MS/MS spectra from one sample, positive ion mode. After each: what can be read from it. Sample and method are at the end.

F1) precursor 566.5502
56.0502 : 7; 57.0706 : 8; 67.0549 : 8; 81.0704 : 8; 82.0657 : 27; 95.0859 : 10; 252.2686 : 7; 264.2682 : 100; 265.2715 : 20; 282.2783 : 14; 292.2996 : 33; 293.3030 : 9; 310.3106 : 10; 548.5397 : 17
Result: Fragments are those of a ceramide. Mass fits Cer 36:1;O2, C36H71NO3, as [M+H]+. Sum composition; the individual chains are not resolved. Observed at 265 s.
Peak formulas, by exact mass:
  56.0502 = C3H6N+
  57.0706 = C4H9+
  67.0549 = C5H7+
  81.0704 = C6H9+
  82.0657 = C5H8N+
  95.0859 = C7H11+
  252.2686 = C17H34N+
  264.2682 = C18H34N+
  292.2996 = C20H38N+
  310.3106 = C20H40NO+
  548.5397 = C36H70NO2+ (H2O lost)

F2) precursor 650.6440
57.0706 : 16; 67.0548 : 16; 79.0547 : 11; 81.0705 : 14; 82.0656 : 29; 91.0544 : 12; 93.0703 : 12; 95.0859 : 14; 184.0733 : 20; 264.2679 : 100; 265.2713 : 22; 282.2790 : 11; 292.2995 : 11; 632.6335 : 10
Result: Fragments are those of a ceramide. Mass fits Cer 18:1;O2/24:0, C42H83NO3, as [M+H]+. Observed at 321 s.
Peak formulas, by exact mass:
  57.0706 = C4H9+
  67.0548 = C5H7+
  79.0547 = C6H7+
  81.0705 = C6H9+
  82.0656 = C5H8N+
  91.0544 = C7H7+
  93.0703 = C7H9+
  95.0859 = C7H11+
  282.2790 = C18H36NO+
  632.6335 = C42H82NO2+ (H2O lost)

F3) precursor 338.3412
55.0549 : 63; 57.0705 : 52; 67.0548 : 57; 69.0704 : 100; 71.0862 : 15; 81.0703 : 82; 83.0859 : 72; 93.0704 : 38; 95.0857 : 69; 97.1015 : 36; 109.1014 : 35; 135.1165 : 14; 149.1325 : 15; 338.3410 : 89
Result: Composition C22H44NO+; not identified further. Estimated probability 1.00. Observed at 279 s.
Peak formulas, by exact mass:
  55.0549 = C4H7+
  57.0705 = C4H9+
  67.0548 = C5H7+
  69.0704 = C5H9+
  71.0862 = C5H11+
  81.0703 = C6H9+
  83.0859 = C6H11+
  93.0704 = C7H9+
  95.0857 = C7H11+
  97.1015 = C7H13+
  109.1014 = C8H13+
  135.1165 = C10H15+
  149.1325 = C11H17+ (C11H27NO lost)
  338.3410 = precursor

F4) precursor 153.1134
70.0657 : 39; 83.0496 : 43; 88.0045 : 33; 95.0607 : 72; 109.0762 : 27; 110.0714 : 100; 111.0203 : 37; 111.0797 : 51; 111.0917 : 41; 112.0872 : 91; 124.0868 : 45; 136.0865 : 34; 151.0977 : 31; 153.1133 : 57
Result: Composition C7H13N4+; not identified further. Estimated probability 0.98. Observed at 296 s.
Peak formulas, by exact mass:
  70.0657 = C4H8N+ (C3H5N3 lost)
  95.0607 = C5H7N2+ (C2H6N2 lost)
  109.0762 = C6H9N2+ (CH4N2 lost)
  110.0714 = C5H8N3+ (C2H5N lost)
  111.0917 = C6H11N2+ (CH2N2 lost)
  112.0872 = C5H10N3+ (C2H3N lost)
  124.0868 = C6H10N3+ (CH3N lost)
  136.0865 = C7H10N3+ (NH3 lost)
  153.1133 = precursor

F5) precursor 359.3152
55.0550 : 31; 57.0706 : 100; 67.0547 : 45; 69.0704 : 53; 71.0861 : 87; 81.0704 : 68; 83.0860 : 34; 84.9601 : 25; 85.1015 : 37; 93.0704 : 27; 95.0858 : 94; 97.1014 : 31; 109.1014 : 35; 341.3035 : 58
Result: Lipid MG 18:0 (C21H42O4, [M+H]+); chains and positions are not fixed. Estimated probability 0.90. Observed at 404 s.
Peak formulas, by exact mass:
  55.0550 = C4H7+
  57.0706 = C4H9+
  67.0547 = C5H7+
  69.0704 = C5H9+
  71.0861 = C5H11+
  81.0704 = C6H9+
  83.0860 = C6H11+
  85.1015 = C6H13+
  93.0704 = C7H9+
  95.0858 = C7H11+
  97.1014 = C7H13+
  109.1014 = C8H13+

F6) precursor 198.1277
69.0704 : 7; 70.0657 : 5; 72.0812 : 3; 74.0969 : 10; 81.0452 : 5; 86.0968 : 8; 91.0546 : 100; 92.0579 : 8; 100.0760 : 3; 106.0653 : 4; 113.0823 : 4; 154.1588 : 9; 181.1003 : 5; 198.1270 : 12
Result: Composition C14H16N+; not identified further. Likely class: Benzene and substituted derivatives. Estimated probability 1.00. Observed at 329 s.
Peak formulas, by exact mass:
  69.0704 = C5H9+ (C9H7N lost)
  70.0657 = C4H8N+ (C10H8 lost)
  91.0546 = C7H7+ (C7H9N lost)
  198.1270 = precursor

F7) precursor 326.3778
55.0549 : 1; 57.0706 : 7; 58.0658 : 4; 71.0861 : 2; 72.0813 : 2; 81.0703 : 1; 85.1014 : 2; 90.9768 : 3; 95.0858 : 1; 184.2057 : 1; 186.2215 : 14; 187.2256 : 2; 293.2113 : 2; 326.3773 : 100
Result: [M]+ of C22H48N: Didecyl-dimethylammonium, CCCCCCCCCC[N+](C)(C)CCCCCCCCCC, or an isomer much like it. Likely class: Organonitrogen compounds. Estimated probability 0.93. Observed at 337 s.
Ranked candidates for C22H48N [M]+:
  0.93 Didecyl-dimethylammonium, CCCCCCCCCC[N+](C)(C)CCCCCCCCCC
  0.07 not listed
Peak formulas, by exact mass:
  55.0549 = C4H7+
  57.0706 = C4H9+
  58.0658 = C3H8N+
  71.0861 = C5H11+
  72.0813 = C4H10N+
  85.1014 = C6H13+
  184.2057 = C12H26N+ (C10H22 lost)
  186.2215 = C12H28N+ (C10H20 lost)
  326.3773 = precursor

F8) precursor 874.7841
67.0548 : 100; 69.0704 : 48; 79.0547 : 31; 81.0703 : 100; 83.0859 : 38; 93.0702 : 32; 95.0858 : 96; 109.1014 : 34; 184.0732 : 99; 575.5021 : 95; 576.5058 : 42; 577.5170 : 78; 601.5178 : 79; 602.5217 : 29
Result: Precursor ion composition C55H104NO6+; no structure assigned. Observed at 294 s.
Peak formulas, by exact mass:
  67.0548 = C5H7+
  69.0704 = C5H9+
  79.0547 = C6H7+
  81.0703 = C6H9+
  83.0859 = C6H11+
  93.0702 = C7H9+
  95.0858 = C7H11+
  109.1014 = C8H13+
  184.0732 = C9H12O4+•

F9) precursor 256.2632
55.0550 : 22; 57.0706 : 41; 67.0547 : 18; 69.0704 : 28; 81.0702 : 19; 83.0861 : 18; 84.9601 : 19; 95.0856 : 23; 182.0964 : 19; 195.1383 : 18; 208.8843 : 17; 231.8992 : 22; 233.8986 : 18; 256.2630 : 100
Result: Composition C16H34NO+; not identified further. Estimated probability 0.99. Observed at 350 s.
Peak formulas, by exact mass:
  55.0550 = C4H7+
  57.0706 = C4H9+ (C12H25NO lost)
  67.0547 = C5H7+ (C11H27NO lost)
  69.0704 = C5H9+ (C11H25NO lost)
  81.0702 = C6H9+ (C10H25NO lost)
  83.0861 = C6H11+ (C10H23NO lost)
  95.0856 = C7H11+ (C9H23NO lost)
  256.2630 = precursor

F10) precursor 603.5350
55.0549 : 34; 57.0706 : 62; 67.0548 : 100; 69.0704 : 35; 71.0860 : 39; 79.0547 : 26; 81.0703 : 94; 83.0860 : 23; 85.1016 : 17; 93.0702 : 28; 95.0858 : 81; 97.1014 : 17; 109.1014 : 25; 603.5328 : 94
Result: Likely formula C39H72O5 ([M+H-H2O]+, ion C39H71O4+). Likely class: Glycerolipids. Estimated probability 0.91. Observed at 339 s.
Peak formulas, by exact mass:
  55.0549 = C4H7+
  57.0706 = C4H9+
  67.0548 = C5H7+
  69.0704 = C5H9+
  71.0860 = C5H11+
  79.0547 = C6H7+
  81.0703 = C6H9+
  83.0860 = C6H11+
  85.1016 = C6H13+
  93.0702 = C7H9+
  95.0858 = C7H11+
  97.1014 = C7H13+
  109.1014 = C8H13+
  603.5328 = precursor

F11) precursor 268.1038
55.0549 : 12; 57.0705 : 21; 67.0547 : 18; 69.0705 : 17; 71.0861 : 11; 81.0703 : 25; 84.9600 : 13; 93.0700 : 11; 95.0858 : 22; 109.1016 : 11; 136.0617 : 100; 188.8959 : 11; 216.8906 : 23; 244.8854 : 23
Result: Tentative composition C10H14N5O4+. Estimated probability 0.53. Observed at 420 s.
Peak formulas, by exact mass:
  55.0549 = C4H7+
  57.0705 = C4H9+
  67.0547 = C5H7+
  69.0705 = C5H9+ (C5H5N5O4 lost)
  71.0861 = C5H11+ (C5H3N5O4 lost)
  81.0703 = C6H9+ (C4H5N5O4 lost)
  93.0700 = C7H9+ (C3H5N5O4 lost)
  95.0858 = C7H11+ (C3H3N5O4 lost)
  136.0617 = C5H6N5+ (C5H8O4 lost)

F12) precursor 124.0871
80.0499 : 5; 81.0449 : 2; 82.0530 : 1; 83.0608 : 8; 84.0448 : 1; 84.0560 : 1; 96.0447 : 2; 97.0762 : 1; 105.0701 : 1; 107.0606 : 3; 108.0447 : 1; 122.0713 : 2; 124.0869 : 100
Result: Composition C6H10N3+; not identified further. Likely class: Diazines. Estimated probability 1.00. Observed at 286 s.
Peak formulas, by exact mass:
  80.0499 = C5H6N+ (CH4N2 lost)
  81.0449 = C4H5N2+ (C2H5N lost)
  83.0608 = C4H7N2+ (C2H3N lost)
  84.0560 = C3H6N3+ (C3H4 lost)
  97.0762 = C5H9N2+ (HCN lost)
  107.0606 = C6H7N2+ (NH3 lost)
  124.0869 = precursor

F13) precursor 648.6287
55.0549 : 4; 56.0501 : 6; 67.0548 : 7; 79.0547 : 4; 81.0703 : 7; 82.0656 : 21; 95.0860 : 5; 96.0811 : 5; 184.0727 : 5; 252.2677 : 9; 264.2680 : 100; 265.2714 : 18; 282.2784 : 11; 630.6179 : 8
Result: Level 3: Cer 18:1;O2/24:1 | C42H81NO3 | [M+H]+. Observed at 309 s.
Peak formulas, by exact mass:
  55.0549 = C4H7+
  56.0501 = C3H6N+
  67.0548 = C5H7+
  79.0547 = C6H7+
  81.0703 = C6H9+
  82.0656 = C5H8N+
  95.0860 = C7H11+
  96.0811 = C6H10N+
  630.6179 = C42H80NO2+ (H2O lost)

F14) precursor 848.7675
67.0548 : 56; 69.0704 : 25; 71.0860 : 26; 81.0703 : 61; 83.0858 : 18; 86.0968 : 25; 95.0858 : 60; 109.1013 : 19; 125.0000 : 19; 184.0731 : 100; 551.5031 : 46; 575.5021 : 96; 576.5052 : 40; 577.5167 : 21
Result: Formula only (level 4): ion C53H102NO6+; adduct uncertain. Observed at 321 s.
Peak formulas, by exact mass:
  67.0548 = C5H7+
  69.0704 = C5H9+
  71.0860 = C5H11+
  81.0703 = C6H9+
  83.0858 = C6H11+
  86.0968 = C5H12N+
  95.0858 = C7H11+
  109.1013 = C8H13+
  184.0731 = C9H12O4+•
  551.5031 = C35H67O4+

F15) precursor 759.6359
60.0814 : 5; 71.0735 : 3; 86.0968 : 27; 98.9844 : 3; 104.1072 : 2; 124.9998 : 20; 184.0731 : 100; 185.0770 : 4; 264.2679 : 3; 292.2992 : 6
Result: sphingomyelin; SM 38:1;O2; C43H87N2O6P; [M+H]+. Sum composition; the individual chains are not resolved. Observed at 290 s.
Peak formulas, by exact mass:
  60.0814 = C3H10N+
  86.0968 = C5H12N+
  124.9998 = C2H6O4P+
  184.0731 = C5H15NO4P+

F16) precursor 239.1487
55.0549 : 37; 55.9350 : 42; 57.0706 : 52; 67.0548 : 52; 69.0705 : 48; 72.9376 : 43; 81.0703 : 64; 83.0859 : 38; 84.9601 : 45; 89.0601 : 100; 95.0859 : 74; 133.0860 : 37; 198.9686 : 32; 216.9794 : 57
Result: Composition C10H23O6+; not identified further. Estimated probability 0.91. Observed at 436 s.
Peak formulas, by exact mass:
  55.0549 = C4H7+ (C6H16O6 lost)
  57.0706 = C4H9+ (C6H14O6 lost)
  67.0548 = C5H7+ (C5H16O6 lost)
  69.0705 = C5H9+ (C5H14O6 lost)
  81.0703 = C6H9+ (C4H14O6 lost)
  83.0859 = C6H11+ (C4H12O6 lost)
  89.0601 = C4H9O2+ (C6H14O4 lost)
  95.0859 = C7H11+ (C3H12O6 lost)
  133.0860 = C6H13O3+ (C4H10O3 lost)

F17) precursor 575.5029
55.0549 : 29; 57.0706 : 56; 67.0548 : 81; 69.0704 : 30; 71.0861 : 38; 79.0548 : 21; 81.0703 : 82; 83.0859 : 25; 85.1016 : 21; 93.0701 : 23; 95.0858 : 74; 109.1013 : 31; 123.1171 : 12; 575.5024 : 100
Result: Composition C37H67O4+; not identified further. Likely class: Glycerolipids. Estimated probability 1.00. Observed at 339 s.
Peak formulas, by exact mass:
  55.0549 = C4H7+
  57.0706 = C4H9+
  67.0548 = C5H7+
  69.0704 = C5H9+
  71.0861 = C5H11+
  79.0548 = C6H7+
  81.0703 = C6H9+
  83.0859 = C6H11+
  85.1016 = C6H13+
  93.0701 = C7H9+
  95.0858 = C7H11+
  109.1013 = C8H13+
  123.1171 = C9H15+
  575.5024 = precursor

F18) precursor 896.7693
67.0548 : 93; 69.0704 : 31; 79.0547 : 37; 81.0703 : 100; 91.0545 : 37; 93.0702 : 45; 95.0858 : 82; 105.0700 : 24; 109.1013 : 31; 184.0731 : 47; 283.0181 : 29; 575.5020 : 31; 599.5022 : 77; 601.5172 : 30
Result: The ion is best explained as C57H102NO6+. Observed at 330 s.
Peak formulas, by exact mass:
  67.0548 = C5H7+
  69.0704 = C5H9+
  79.0547 = C6H7+
  81.0703 = C6H9+
  91.0545 = C7H7+
  93.0702 = C7H9+
  95.0858 = C7H11+
  105.0700 = C8H9+
  109.1013 = C8H13+
  184.0731 = C9H12O4+•

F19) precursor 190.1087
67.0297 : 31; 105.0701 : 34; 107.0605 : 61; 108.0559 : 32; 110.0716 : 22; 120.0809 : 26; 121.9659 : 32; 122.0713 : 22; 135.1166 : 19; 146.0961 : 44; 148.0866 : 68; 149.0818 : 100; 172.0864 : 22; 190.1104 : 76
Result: Composition C9H12N5+; not identified further. Estimated probability 0.92. Observed at 303 s.
Peak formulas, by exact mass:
  67.0297 = C3H3N2+ (C6H9N3 lost)
  107.0605 = C6H7N2+ (C3H5N3 lost)
  108.0559 = C5H6N3+ (C4H6N2 lost)
  110.0716 = C5H8N3+ (C4H4N2 lost)
  122.0713 = C6H8N3+ (C3H4N2 lost)
  148.0866 = C8H10N3+ (CH2N2 lost)
  149.0818 = C7H9N4+ (C2H3N lost)
  190.1104 = precursor

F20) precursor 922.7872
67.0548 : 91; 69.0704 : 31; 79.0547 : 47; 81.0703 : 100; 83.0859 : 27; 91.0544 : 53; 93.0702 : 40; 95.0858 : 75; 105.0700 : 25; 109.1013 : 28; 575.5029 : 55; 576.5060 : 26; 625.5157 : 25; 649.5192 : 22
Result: Tentative composition C59H104NO6+. Observed at 305 s.
Peak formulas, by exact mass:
  67.0548 = C5H7+
  69.0704 = C5H9+
  79.0547 = C6H7+
  81.0703 = C6H9+
  83.0859 = C6H11+
  91.0544 = C7H7+
  93.0702 = C7H9+
  95.0858 = C7H11+
  105.0700 = C8H9+
  109.1013 = C8H13+
  575.5029 = C37H67O4+
  649.5192 = C43H69O4+

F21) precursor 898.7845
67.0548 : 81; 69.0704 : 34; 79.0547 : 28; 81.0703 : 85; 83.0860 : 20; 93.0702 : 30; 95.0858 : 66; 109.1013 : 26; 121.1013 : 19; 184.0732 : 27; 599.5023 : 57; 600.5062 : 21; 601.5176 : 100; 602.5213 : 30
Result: Level 3: TG 54:5 | C57H100O6 | [M+NH4]+. Observed at 262 s.
Peak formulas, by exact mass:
  67.0548 = C5H7+
  69.0704 = C5H9+
  79.0547 = C6H7+
  81.0703 = C6H9+
  83.0860 = C6H11+
  93.0702 = C7H9+
  95.0858 = C7H11+
  109.1013 = C8H13+
  121.1013 = C9H13+

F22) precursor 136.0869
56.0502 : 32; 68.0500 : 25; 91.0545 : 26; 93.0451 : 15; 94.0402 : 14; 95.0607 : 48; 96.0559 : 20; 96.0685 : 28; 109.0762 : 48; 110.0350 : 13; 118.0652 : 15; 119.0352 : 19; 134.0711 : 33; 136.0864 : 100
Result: Composition C7H10N3+; not identified further. Estimated probability 0.97. Observed at 295 s.
Peak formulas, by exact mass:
  56.0502 = C3H6N+ (C4H4N2 lost)
  68.0500 = C4H6N+ (C3H4N2 lost)
  93.0451 = C5H5N2+ (C2H5N lost)
  94.0402 = C4H4N3+ (C3H6 lost)
  95.0607 = C5H7N2+ (C2H3N lost)
  96.0559 = C4H6N3+ (C3H4 lost)
  109.0762 = C6H9N2+ (HCN lost)
  136.0864 = precursor

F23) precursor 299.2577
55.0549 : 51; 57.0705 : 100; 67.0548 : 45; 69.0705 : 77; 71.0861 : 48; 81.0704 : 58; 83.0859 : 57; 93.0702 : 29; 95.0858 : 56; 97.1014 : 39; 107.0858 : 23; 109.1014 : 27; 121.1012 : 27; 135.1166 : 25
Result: Composition C18H35O3+; not identified further. Estimated probability 0.99. Observed at 434 s.
Peak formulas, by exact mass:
  55.0549 = C4H7+
  57.0705 = C4H9+
  67.0548 = C5H7+
  69.0705 = C5H9+
  71.0861 = C5H11+
  81.0704 = C6H9+
  83.0859 = C6H11+
  93.0702 = C7H9+
  95.0858 = C7H11+
  97.1014 = C7H13+
  107.0858 = C8H11+ (C10H24O3 lost)
  109.1014 = C8H13+ (C10H22O3 lost)
  121.1012 = C9H13+ (C9H22O3 lost)
  135.1166 = C10H15+ (C8H20O3 lost)

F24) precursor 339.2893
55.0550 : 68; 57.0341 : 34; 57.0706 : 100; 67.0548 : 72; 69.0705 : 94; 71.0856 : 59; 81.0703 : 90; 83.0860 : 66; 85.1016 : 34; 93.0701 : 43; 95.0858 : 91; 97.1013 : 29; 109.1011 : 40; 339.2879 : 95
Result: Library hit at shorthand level: MG 18:1 | C21H40O4 | [M+H-H2O]+. Observed at 348 s.
Peak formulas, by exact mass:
  55.0550 = C4H7+
  57.0341 = C3H5O+
  57.0706 = C4H9+
  67.0548 = C5H7+
  69.0705 = C5H9+
  71.0856 = C5H11+
  81.0703 = C6H9+
  83.0860 = C6H11+
  85.1016 = C6H13+
  93.0701 = C7H9+
  95.0858 = C7H11+
  97.1013 = C7H13+
  109.1011 = C8H13+
  339.2879 = precursor

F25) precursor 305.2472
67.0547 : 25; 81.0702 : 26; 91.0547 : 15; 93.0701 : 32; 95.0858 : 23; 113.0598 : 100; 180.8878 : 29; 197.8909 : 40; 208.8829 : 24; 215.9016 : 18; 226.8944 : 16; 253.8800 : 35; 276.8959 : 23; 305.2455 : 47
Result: Composition C20H33O2+; not identified further. Estimated probability 0.98. Observed at 433 s.
Peak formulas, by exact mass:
  67.0547 = C5H7+
  81.0702 = C6H9+
  91.0547 = C7H7+
  93.0701 = C7H9+
  95.0858 = C7H11+
  113.0598 = C6H9O2+ (C14H24 lost)
  305.2455 = precursor

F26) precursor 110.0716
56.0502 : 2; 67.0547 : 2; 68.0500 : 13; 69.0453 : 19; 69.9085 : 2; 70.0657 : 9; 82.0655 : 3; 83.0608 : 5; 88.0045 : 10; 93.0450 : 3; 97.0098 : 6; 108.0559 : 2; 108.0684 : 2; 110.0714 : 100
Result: Composition C5H8N3+; not identified further. Estimated probability 1.00. Observed at 298 s.
Peak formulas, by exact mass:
  56.0502 = C3H6N+ (C2H2N2 lost)
  68.0500 = C4H6N+ (CH2N2 lost)
  69.0453 = C3H5N2+ (C2H3N lost)
  70.0657 = C4H8N+ (CN2 lost)
  83.0608 = C4H7N2+ (HCN lost)
  93.0450 = C5H5N2+ (NH3 lost)
  110.0714 = precursor

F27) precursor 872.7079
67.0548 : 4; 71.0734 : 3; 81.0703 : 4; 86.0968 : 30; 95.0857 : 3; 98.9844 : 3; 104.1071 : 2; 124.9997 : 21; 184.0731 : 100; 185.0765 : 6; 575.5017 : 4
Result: Level 3: PC 42:1 | C50H98NO8P | [M+H]+. Observed at 331 s.
Peak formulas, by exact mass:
  81.0703 = C6H9+
  86.0968 = C5H12N+
  124.9997 = C2H6O4P+
  184.0731 = C5H15NO4P+

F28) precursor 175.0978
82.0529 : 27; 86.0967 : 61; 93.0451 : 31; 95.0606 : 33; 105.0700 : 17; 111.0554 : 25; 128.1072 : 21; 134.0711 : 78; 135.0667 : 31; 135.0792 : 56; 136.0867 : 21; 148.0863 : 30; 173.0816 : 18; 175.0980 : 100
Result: Composition C9H11N4+; not identified further. Estimated probability 0.99. Observed at 324 s.
Peak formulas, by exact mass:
  93.0451 = C5H5N2+ (C4H6N2 lost)
  95.0606 = C5H7N2+ (C4H4N2 lost)
  134.0711 = C7H8N3+ (C2H3N lost)
  135.0667 = C6H7N4+ (C3H4 lost)
  135.0792 = C7H9N3+•
  136.0867 = C7H10N3+ (C2HN lost)
  148.0863 = C8H10N3+ (HCN lost)
  175.0980 = precursor

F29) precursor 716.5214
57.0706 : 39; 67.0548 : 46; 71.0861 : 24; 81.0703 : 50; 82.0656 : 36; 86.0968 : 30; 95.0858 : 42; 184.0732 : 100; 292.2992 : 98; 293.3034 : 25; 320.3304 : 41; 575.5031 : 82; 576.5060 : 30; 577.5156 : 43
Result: Composition C39H75NO8P+; not identified further. Likely class: Glycerophospholipids. Estimated probability 1.00. Observed at 271 s.
Peak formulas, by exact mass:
  57.0706 = C4H9+
  67.0548 = C5H7+
  71.0861 = C5H11+
  81.0703 = C6H9+
  82.0656 = C5H8N+
  86.0968 = C5H12N+
  95.0858 = C7H11+
  184.0732 = C5H15NO4P+
  575.5031 = C37H67O4+ (C2H8NO4P lost)

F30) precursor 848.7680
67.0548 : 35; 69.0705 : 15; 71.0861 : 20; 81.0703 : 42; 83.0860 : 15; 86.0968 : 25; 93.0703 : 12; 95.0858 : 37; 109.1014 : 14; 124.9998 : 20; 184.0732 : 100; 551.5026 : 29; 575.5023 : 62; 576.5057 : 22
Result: Formula only (level 4): ion C53H102NO6+; adduct uncertain. Observed at 269 s.
Peak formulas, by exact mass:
  67.0548 = C5H7+
  69.0705 = C5H9+
  71.0861 = C5H11+
  81.0703 = C6H9+
  83.0860 = C6H11+
  86.0968 = C5H12N+
  93.0703 = C7H9+
  95.0858 = C7H11+
  109.1014 = C8H13+
  184.0732 = C9H12O4+•

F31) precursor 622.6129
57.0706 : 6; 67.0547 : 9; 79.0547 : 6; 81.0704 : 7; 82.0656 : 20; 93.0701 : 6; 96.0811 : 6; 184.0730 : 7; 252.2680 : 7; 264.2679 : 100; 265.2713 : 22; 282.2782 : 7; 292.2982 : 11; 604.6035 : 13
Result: Fragments are those of a ceramide. Mass fits Cer 18:1;O2/22:0, C40H79NO3, as [M+H]+. Observed at 307 s.
Peak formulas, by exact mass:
  57.0706 = C4H9+
  67.0547 = C5H7+
  79.0547 = C6H7+
  81.0704 = C6H9+
  82.0656 = C5H8N+
  93.0701 = C7H9+
  96.0811 = C6H10N+
  604.6035 = C40H78NO2+ (H2O lost)

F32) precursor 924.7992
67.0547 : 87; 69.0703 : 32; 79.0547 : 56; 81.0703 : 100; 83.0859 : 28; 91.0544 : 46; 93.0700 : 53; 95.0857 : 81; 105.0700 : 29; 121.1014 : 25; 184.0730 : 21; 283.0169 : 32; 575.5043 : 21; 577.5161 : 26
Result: Tentative composition C59H106NO6+. Observed at 324 s.
Peak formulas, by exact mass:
  67.0547 = C5H7+
  69.0703 = C5H9+
  79.0547 = C6H7+
  81.0703 = C6H9+
  83.0859 = C6H11+
  91.0544 = C7H7+
  93.0700 = C7H9+
  95.0857 = C7H11+
  105.0700 = C8H9+
  121.1014 = C9H13+
  184.0730 = C9H12O4+•
  575.5043 = C37H67O4+

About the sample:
Instrument: Q Exactive Plus
Sample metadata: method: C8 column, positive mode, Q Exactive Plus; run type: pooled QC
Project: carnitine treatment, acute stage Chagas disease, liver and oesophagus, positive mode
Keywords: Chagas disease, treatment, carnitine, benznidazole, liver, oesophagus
